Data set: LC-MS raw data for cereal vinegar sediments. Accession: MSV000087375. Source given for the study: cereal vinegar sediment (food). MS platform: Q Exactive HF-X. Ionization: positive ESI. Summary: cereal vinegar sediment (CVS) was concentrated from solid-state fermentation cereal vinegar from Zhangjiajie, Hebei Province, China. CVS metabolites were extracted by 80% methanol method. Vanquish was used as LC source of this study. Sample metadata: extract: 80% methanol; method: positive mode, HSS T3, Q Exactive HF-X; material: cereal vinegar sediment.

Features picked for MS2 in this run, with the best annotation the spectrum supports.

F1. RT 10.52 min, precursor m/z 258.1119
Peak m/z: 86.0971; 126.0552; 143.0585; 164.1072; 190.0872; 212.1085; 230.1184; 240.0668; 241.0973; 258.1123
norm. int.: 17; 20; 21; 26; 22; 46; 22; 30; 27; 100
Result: The ion is C15H16NO3+. (p = 0.99).
Annotated peaks: 126.0552 C6H8NO2+ | 190.0872 C11H12NO2+ (C4H4O lost) | 212.1085 C14H14NO+ (CH2O2 lost) | 230.1184 C14H16NO2+ (CO lost) | 258.1123 precursor

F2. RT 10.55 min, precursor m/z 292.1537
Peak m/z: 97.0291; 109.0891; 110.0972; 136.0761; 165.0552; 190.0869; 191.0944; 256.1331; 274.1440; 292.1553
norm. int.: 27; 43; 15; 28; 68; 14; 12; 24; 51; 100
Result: The ion is C16H22NO4+. (p = 0.91).
Annotated peaks: 97.0291 C5H5O2+ | 110.0972 C7H12N+ | 136.0761 C8H10NO+ | 165.0552 C9H9O3+ | 190.0869 C11H12NO2+ | 191.0944 C11H13NO2+• | 274.1440 C16H20NO3+ (H2O lost) | 292.1553 precursor

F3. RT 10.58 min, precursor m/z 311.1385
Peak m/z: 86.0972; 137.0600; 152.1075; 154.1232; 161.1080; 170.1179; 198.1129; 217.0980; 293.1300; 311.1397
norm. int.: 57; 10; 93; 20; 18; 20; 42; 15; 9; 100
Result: Likely formula C18H18N2O3 ([M+H]+, ion C18H19N2O3+). (p = 0.70).
Annotated peaks: 86.0972 C5H12N+ | 137.0600 C8H9O2+ | 152.1075 C9H14NO+ | 161.1080 C10H13N2+ | 217.0980 C12H13N2O2+ (C6H6O lost) | 293.1300 C18H17N2O2+ (H2O lost) | 311.1397 precursor

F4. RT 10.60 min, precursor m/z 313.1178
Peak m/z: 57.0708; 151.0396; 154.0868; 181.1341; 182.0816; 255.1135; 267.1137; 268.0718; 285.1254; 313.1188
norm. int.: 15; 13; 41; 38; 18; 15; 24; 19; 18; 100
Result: The ion is C17H17N2O4+. This ion alone may not settle the call. (p = 0.94).
Annotated peaks: 57.0708 C4H9+ | 151.0396 C8H7O3+ | 154.0868 C8H12NO2+ | 182.0816 C9H12NO3+ | 255.1135 C15H15N2O2+ (C2H2O2 lost) | 267.1137 C16H15N2O2+ (CH2O2 lost) | 285.1254 C16H17N2O3+ (CO lost) | 313.1188 precursor

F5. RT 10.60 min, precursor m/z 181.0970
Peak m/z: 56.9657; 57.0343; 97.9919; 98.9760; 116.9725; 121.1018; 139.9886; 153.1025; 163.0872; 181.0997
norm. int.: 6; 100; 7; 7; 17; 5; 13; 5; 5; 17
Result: The ion is C9H13N2O2+. (p = 0.96).
Annotated peaks: 57.0343 C3H5O+ | 153.1025 C8H13N2O+ (CO lost) | 163.0872 C9H11N2O+ (H2O lost) | 181.0997 precursor

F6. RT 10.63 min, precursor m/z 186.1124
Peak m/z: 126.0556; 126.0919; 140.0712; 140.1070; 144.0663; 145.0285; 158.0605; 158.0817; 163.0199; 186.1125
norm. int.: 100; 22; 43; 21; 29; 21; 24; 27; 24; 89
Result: The ion is C9H16NO3+. (p = 0.98).
Annotated peaks: 126.0556 C6H8NO2+ (C3H8O lost) | 126.0919 C7H12NO+ (C2H4O2 lost) | 140.0712 C7H10NO2+ (C2H6O lost) | 140.1070 C8H14NO+ (CH2O2 lost) | 144.0663 C6H10NO3+ (C3H6 lost) | 158.0817 C7H12NO3+ (C2H4 lost) | 186.1125 precursor

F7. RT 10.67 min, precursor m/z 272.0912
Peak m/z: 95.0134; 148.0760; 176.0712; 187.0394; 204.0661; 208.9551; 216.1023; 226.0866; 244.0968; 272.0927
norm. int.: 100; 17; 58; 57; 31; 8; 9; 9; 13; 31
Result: The ion is C15H14NO4+. (p = 1.00).
Annotated peaks: 95.0134 C5H3O2+ | 148.0760 C9H10NO+ | 176.0712 C10H10NO2+ (C5H4O2 lost) | 187.0394 C11H7O3+ (C4H7NO lost) | 204.0661 C11H10NO3+ (C4H4O lost) | 216.1023 C13H14NO2+ (C2O2 lost) | 226.0866 C14H12NO2+ (CH2O2 lost) | 244.0968 C14H14NO3+ (CO lost) | 272.0927 precursor

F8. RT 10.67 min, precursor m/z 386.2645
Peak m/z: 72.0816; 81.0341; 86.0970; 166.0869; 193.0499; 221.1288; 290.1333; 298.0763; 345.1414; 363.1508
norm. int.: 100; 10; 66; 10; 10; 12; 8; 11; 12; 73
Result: Likely formula C19H35N3O5 ([M+H]+, ion C19H36N3O5+). (p = 0.93).
Annotated peaks: 72.0816 C4H10N+ | 81.0341 C5H5O+ | 86.0970 C5H12N+ | 166.0869 C9H12NO2+ | 193.0499 C10H9O4+

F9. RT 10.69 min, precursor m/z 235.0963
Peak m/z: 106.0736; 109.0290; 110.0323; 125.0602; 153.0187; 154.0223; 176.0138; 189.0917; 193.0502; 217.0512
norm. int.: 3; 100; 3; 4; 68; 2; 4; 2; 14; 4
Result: The ion is C13H15O4+. (p = 0.99).
Annotated peaks: 109.0290 C6H5O2+ | 153.0187 C7H5O4+ (C6H10 lost) | 193.0502 C10H9O4+ (C3H6 lost)

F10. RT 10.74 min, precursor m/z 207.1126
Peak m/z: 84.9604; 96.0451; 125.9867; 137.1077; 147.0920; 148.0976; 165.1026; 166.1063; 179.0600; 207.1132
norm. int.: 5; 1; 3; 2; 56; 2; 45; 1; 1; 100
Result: The ion is C11H15N2O2+. (p = 0.99).
Annotated peaks: 147.0920 C9H11N2+ (C2H4O2 lost) | 165.1026 C9H13N2O+ (C2H2O lost) | 207.1132 precursor

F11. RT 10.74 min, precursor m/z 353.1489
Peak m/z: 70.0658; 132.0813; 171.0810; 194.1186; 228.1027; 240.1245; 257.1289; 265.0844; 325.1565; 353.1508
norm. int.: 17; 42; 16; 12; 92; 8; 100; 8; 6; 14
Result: Likely formula C20H20N2O4 ([M+H]+, ion C20H21N2O4+). (p = 0.95).
Annotated peaks: 70.0658 C4H8N+ | 132.0813 C9H10N+ | 171.0810 C12H11O+ | 194.1186 C11H16NO2+ | 228.1027 C14H14NO2+ | 257.1289 C15H17N2O2+ (C5H4O2 lost) | 325.1565 C19H21N2O3+ (CO lost) | 353.1508 precursor

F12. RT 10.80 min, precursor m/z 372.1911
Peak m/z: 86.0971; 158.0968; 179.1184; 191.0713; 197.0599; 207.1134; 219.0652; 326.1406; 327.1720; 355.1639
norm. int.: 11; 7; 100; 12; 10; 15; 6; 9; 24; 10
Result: Best formula C20H25N3O4 as [M+H]+; not identified further.
Annotated peaks: 86.0971 C5H12N+ | 158.0968 C11H12N+ | 179.1184 C10H15N2O+ | 191.0713 C11H11O3+ | 197.0599 C13H9O2+ | 207.1134 C11H15N2O2+ | 326.1406 C19H20NO4+ (CH6N2 lost) | 327.1720 C19H23N2O3+ (CH3NO lost)

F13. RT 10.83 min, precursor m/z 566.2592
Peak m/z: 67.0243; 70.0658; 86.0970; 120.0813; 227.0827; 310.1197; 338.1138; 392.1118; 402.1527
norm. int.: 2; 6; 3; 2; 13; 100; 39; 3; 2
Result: Likely formula C29H35N5O7 ([M+H]+, ion C29H36N5O7+). (p = 0.98).
Annotated peaks: 70.0658 C4H8N+ | 227.0827 C13H11N2O2+ | 310.1197 C17H16N3O3+ | 338.1138 C18H16N3O4+
Possible structures for C29H35N5O7 [M+H]+ (probability): Cc1nc(C(=O)NC(CCC(=O)O)C(=O)NC(CC(C)C)C(=O)N2CCCC2C(=O)O)cc2c1[nH]c1ccccc12 (in silico), p=0.07 | CCC(C)C(NC(=O)C(CCC(=O)O)NC(=O)c1cc2c([nH]c3ccccc32)c(C)n1)C(=O)N1CCCC1C(=O)O (in silico), p=0.07 | not listed, p=0.86

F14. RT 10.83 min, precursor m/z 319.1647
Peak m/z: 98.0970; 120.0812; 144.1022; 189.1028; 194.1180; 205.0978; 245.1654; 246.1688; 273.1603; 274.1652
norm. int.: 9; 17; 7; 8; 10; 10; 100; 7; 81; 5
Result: Likely formula C17H22N2O4 ([M+H]+, ion C17H23N2O4+). (p = 1.00).
Annotated peaks: 98.0970 C6H12N+ | 120.0812 C8H10N+ | 144.1022 C7H14NO2+ | 189.1028 C11H13N2O+ | 194.1180 C11H16NO2+ | 205.0978 C11H13N2O2+ | 245.1654 C15H21N2O+ (C2H2O3 lost) | 273.1603 C16H21N2O2+ (CH2O2 lost)

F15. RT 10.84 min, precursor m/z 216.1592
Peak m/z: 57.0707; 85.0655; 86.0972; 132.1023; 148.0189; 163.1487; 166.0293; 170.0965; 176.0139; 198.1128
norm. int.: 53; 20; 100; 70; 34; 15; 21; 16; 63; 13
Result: Likely formula C11H21NO3 ([M+H]+, ion C11H22NO3+). Likely class: Carboxylic acids and derivatives. (p = 0.97).
Annotated peaks: 57.0707 C4H9+ | 85.0655 C5H9O+ | 86.0972 C5H12N+ | 132.1023 C6H14NO2+ (C5H8O lost)

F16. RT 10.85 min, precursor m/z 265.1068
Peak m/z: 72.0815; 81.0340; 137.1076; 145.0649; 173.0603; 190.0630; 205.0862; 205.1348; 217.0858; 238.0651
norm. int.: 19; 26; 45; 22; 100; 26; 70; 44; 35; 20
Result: The ion is C14H17O5+. (p = 0.97).
Annotated peaks: 81.0340 C5H5O+ | 145.0649 C10H9O+ | 173.0603 C11H9O2+ (C3H8O3 lost) | 190.0630 C11H10O3+• | 205.0862 C12H13O3+ (C2H4O2 lost)

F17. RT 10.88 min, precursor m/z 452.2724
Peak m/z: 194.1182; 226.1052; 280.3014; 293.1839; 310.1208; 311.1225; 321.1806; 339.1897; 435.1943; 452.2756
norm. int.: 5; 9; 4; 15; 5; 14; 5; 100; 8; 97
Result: Likely formula C21H39N3O6 ([M+Na]+, ion C21H39N3NaO6+). (p = 0.96).
Annotated peaks: 194.1182 C11H16NO2+ | 293.1839 C14H26N2NaO3+ | 311.1225 C12H20N2NaO6+ | 321.1806 C15H26N2NaO4+ | 339.1897 C15H28N2NaO5+ | 452.2756 precursor

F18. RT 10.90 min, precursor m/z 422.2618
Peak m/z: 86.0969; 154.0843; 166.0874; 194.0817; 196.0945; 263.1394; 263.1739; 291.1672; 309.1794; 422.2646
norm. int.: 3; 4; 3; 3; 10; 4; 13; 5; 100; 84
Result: Likely formula C20H37N3O5 ([M+Na]+, ion C20H37N3NaO5+). (p = 0.96).
Annotated peaks: 154.0843 C6H13NNaO2+ | 263.1739 C13H24N2NaO2+ | 309.1794 C14H26N2NaO4+ | 422.2646 precursor

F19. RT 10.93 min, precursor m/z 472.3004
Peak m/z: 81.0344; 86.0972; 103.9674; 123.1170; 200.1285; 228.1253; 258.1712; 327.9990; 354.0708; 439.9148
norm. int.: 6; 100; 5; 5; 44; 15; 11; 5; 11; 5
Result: Likely formula C23H41N3O7 ([M+H]+, ion C23H42N3O7+). (p = 0.93).
Annotated peaks: 81.0344 C5H5O+ | 86.0972 C5H12N+ | 123.1170 C9H15+ | 200.1285 C10H18NO3+ | 258.1712 C13H24NO4+

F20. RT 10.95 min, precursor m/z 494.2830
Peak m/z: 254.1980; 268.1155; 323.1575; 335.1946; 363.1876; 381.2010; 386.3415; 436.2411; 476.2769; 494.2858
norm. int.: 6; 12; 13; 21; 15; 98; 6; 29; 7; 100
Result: Likely formula C23H41N3O7 ([M+Na]+, ion C23H41N3NaO7+). This ion alone may not settle the call. (p = 0.90).
Annotated peaks: 268.1155 C8H18N3O7+ | 335.1946 C16H28N2NaO4+ | 381.2010 C17H30N2NaO6+ | 494.2858 precursor

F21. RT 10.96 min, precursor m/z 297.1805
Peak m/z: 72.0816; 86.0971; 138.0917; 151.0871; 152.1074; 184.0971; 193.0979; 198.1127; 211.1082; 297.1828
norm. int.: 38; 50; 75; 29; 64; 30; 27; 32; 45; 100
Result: Tentative composition C15H25N2O4+. (p = 0.84).
Annotated peaks: 72.0816 C4H10N+ | 86.0971 C5H12N+ | 138.0917 C8H12NO+ | 151.0871 C8H11N2O+ | 152.1074 C9H14NO+ | 184.0971 C9H14NO3+ | 193.0979 C10H13N2O2+ | 198.1127 C10H16NO3+ (C5H9NO lost) | 211.1082 C10H15N2O3+ (C5H10O lost) | 297.1828 precursor

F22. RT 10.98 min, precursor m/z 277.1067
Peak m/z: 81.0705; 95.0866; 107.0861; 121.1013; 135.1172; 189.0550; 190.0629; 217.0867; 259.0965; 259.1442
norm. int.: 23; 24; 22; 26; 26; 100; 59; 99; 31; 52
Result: Formula only (level 4): C15H16O5, [M+H]+.
Annotated peaks: 81.0705 C6H9+ | 95.0866 C7H11+ | 107.0861 C8H11+ | 121.1013 C9H13+ | 189.0550 C11H9O3+ (C4H8O2 lost) | 190.0629 C11H10O3+• | 217.0867 C13H13O3+ (C2H4O2 lost)

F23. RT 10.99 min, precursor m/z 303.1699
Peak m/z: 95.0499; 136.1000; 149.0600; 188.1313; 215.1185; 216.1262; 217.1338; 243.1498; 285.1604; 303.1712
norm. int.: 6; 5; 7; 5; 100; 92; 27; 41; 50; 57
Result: Tentative composition C17H23N2O3+. (p = 0.51).
Annotated peaks: 95.0499 C6H7O+ | 149.0600 C9H9O2+ | 215.1185 C13H15N2O+ (C4H8O2 lost) | 216.1262 C13H16N2O+• | 217.1338 C13H17N2O+ (C4H6O2 lost) | 243.1498 C15H19N2O+ (C2H4O2 lost) | 285.1604 C17H21N2O2+ (H2O lost) | 303.1712 precursor

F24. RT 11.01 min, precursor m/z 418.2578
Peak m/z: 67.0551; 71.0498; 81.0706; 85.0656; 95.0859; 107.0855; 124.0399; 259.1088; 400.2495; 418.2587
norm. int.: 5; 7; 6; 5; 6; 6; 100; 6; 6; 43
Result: Best formula C24H35NO5 as [M+H]+; not identified further.
Annotated peaks: 67.0551 C5H7+ | 71.0498 C4H7O+ | 81.0706 C6H9+ | 85.0656 C5H9O+ | 95.0859 C7H11+ | 107.0855 C8H11+ | 124.0399 C6H6NO2+ | 400.2495 C24H34NO4+ (H2O lost) | 418.2587 precursor

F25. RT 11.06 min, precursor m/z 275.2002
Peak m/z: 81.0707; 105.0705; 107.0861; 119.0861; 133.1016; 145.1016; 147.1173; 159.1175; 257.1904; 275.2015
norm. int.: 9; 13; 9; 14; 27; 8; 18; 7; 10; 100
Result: The ion is C18H27O2+. (p = 1.00).
Annotated peaks: 81.0707 C6H9+ | 105.0705 C8H9+ | 107.0861 C8H11+ | 119.0861 C9H11+ | 133.1016 C10H13+ | 145.1016 C11H13+ | 147.1173 C11H15+ | 159.1175 C12H15+ | 257.1904 C18H25O+ (H2O lost) | 275.2015 precursor

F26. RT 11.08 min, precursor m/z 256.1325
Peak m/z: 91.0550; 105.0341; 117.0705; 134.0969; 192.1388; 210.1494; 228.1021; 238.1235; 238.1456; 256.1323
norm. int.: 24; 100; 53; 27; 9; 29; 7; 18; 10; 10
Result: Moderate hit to N-Benzoyl-L-phenylalaninol, O=C(NC(CO)Cc1ccccc1)c1ccccc1; C16H17NO2 as [M+H]+. The formula is firmer than the structure.
Annotated peaks: 91.0550 C7H7+ | 105.0341 C7H5O+ | 117.0705 C9H9+ | 134.0969 C9H12N+ | 238.1235 C16H16NO+ (H2O lost) | 256.1323 precursor

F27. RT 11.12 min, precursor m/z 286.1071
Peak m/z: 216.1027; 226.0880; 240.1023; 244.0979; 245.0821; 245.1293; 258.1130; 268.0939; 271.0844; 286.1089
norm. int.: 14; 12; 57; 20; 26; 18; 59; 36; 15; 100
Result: The ion is C16H16NO4+. (p = 0.98).
Annotated peaks: 216.1027 C13H14NO2+ (C3H2O2 lost) | 226.0880 C14H12NO2+ (C2H4O2 lost) | 240.1023 C15H14NO2+ (CH2O2 lost) | 244.0979 C14H14NO3+ (C2H2O lost) | 245.0821 C14H13O4+ (C2H3N lost) | 258.1130 C15H16NO3+ (CO lost) | 271.0844 C15H13NO4+• | 286.1089 precursor

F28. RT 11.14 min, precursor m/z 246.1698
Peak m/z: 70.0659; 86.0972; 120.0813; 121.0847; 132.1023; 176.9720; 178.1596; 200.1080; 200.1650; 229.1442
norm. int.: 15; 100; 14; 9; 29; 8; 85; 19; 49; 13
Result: The ion is C12H24NO4+. Likely class: Carboxylic acids and derivatives. (p = 1.00).
Annotated peaks: 70.0659 C4H8N+ | 86.0972 C5H12N+ | 120.0813 C8H10N+ | 132.1023 C6H14NO2+ | 200.1650 C11H22NO2+ (CH2O2 lost) | 229.1442 C12H21O4+ (NH3 lost)

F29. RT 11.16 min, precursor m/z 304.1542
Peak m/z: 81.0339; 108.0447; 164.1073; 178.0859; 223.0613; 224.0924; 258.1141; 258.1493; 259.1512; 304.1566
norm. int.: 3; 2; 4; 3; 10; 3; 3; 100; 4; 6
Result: Tentative composition C17H22NO4+. (p = 0.63).
Annotated peaks: 258.1493 C16H20NO2+ (CH2O2 lost) | 304.1566 precursor

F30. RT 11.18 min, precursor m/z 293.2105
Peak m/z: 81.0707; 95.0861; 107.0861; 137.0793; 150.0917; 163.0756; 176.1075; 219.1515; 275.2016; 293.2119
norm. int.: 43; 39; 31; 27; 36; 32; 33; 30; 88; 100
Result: The ion is C18H29O3+. (p = 1.00).
Annotated peaks: 81.0707 C6H9+ | 95.0861 C7H11+ | 107.0861 C8H11+ | 163.0756 C10H11O2+ | 275.2016 C18H27O2+ (H2O lost) | 293.2119 precursor

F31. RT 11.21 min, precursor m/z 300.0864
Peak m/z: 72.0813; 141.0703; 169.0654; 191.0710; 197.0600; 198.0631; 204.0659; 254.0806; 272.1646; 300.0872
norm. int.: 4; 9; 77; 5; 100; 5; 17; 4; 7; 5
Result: The ion is C16H14NO5+. (p = 0.96).
Annotated peaks: 141.0703 C11H9+ | 169.0654 C12H9O+ | 191.0710 C11H11O3+ | 197.0600 C13H9O2+ | 204.0659 C11H10NO3+ (C5H4O2 lost) | 300.0872 precursor

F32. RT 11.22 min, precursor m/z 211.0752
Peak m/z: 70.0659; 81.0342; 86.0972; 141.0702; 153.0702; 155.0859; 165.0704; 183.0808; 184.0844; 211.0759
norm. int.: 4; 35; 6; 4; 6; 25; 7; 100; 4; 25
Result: The ion is C14H11O2+. (p = 1.00).
Annotated peaks: 81.0342 C5H5O+ | 153.0702 C12H9+ (C2H2O2 lost) | 155.0859 C12H11+ (C2O2 lost) | 165.0704 C13H9+ (CH2O2 lost) | 183.0808 C13H11O+ (CO lost) | 211.0759 precursor

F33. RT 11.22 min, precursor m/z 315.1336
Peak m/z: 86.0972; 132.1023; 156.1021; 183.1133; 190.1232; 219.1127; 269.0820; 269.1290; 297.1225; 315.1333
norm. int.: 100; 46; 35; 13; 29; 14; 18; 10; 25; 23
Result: Tentative composition C17H19N2O4+. (p = 0.82).
Annotated peaks: 86.0972 C5H12N+ | 156.1021 C8H14NO2+ | 183.1133 C9H15N2O2+ | 190.1232 C12H16NO+ | 219.1127 C12H15N2O2+ (C5H4O2 lost) | 269.0820 C16H13O4+ (CH6N2 lost) | 269.1290 C16H17N2O2+ (CH2O2 lost) | 315.1333 precursor

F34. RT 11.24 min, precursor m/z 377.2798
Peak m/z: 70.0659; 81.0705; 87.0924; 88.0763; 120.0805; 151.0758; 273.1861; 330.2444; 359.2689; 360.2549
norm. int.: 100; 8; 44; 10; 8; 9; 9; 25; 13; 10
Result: The ion is C22H37N2O3+. (p = 0.99).
Annotated peaks: 70.0659 C4H8N+ | 81.0705 C6H9+ | 87.0924 C4H11N2+ | 88.0763 C4H10NO+ | 120.0805 C8H10N+ | 151.0758 C9H11O2+ | 273.1861 C18H25O2+ | 330.2444 C21H32NO2+ (CH5NO lost) | 360.2549 C22H34NO3+ (NH3 lost)

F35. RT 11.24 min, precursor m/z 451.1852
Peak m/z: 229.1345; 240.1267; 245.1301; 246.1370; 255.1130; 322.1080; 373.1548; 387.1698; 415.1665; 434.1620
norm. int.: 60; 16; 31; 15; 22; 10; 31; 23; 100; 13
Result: The ion is C25H27N2O6+. (p = 0.96).
Annotated peaks: 229.1345 C14H17N2O+ | 240.1267 C15H16N2O+• | 245.1301 C14H17N2O2+ | 246.1370 C14H18N2O2+• | 255.1130 C15H15N2O2+ | 322.1080 C19H16NO4+ | 387.1698 C21H25NO6+• | 415.1665 C25H23N2O4+ (2 H2O lost) | 434.1620 C25H24NO6+ (NH3 lost)

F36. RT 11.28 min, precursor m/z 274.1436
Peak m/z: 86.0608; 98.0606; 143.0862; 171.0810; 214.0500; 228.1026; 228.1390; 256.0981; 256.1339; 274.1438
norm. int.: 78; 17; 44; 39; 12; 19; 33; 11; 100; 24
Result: Likely formula C16H19NO3 ([M+H]+, ion C16H20NO3+). (p = 0.86).
Annotated peaks: 86.0608 C4H8NO+ | 98.0606 C5H8NO+ | 143.0862 C11H11+ | 171.0810 C12H11O+ | 228.1026 C14H14NO2+ (C2H6O lost) | 228.1390 C15H18NO+ (CH2O2 lost) | 256.1339 C16H18NO2+ (H2O lost) | 274.1438 precursor

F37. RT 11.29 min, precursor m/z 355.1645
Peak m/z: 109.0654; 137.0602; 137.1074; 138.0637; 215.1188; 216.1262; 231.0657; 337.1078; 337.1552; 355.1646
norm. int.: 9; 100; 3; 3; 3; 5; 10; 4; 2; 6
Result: Best formula C20H22N2O4 as [M+H]+; not identified further.
Annotated peaks: 109.0654 C7H9O+ | 137.0602 C8H9O2+ | 231.0657 C13H11O4+ | 355.1646 precursor

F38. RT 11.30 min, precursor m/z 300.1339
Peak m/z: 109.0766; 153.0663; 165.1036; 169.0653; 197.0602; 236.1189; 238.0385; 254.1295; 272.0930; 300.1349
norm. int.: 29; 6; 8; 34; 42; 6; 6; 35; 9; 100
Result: Level 4: C16H17N3O3 | [M+H]+.
Annotated peaks: 109.0766 C6H9N2+ | 153.0663 C7H9N2O2+ | 165.1036 C9H13N2O+ | 169.0653 C12H9O+ | 197.0602 C13H9O2+ | 236.1189 C15H14N3+ (CH2O2 + H2O lost) | 254.1295 C15H16N3O+ (CH2O2 lost) | 300.1349 precursor
